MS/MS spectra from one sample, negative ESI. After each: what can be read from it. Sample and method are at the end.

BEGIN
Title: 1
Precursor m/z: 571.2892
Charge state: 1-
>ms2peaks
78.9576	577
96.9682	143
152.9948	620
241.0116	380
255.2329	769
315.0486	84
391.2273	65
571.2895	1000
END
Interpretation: LPI 16:0, C25H49O12P, [M-H]-; lysophosphatidylinositol by its class-specific fragments. The spectrum gives chain length, not branching or attachment site. Energy setting: 27.5.
Peak assignments: m/z 571.2895 C25H48O12P- precursor | m/z 391.2273 C19H36O6P- (loss of C6H12O6) | m/z 315.0486 C9H16O10P- | m/z 255.2329 C16H31O2- | m/z 241.0116 C6H10O8P-

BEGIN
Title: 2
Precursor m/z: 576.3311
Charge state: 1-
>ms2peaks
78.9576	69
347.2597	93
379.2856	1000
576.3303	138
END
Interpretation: C28H51NO9P-; most likely C28H52NO9P as [M-H]-. No structure assigned. Energy setting: 27.5.
Peak assignments: m/z 576.3303 C28H51NO9P- precursor | m/z 379.2856 C23H39O4- (loss of C5H12NO5P) | m/z 347.2597 C22H35O3-

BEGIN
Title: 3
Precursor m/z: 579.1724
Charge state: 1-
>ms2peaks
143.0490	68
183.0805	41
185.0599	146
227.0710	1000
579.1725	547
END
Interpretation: C27H31O14-; most likely C27H32O14 as [M-H]-. No structure assigned. Energy setting: 27.5.
Peak assignments: m/z 579.1725 C27H31O14- precursor | m/z 227.0710 C14H11O3-

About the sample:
Species named by the depositors: Marchantia polymorpha
MS platform: Q Exactive
Project: Reference metabolome of Marchantia polymorpha, several tissues, redundant spectra removed
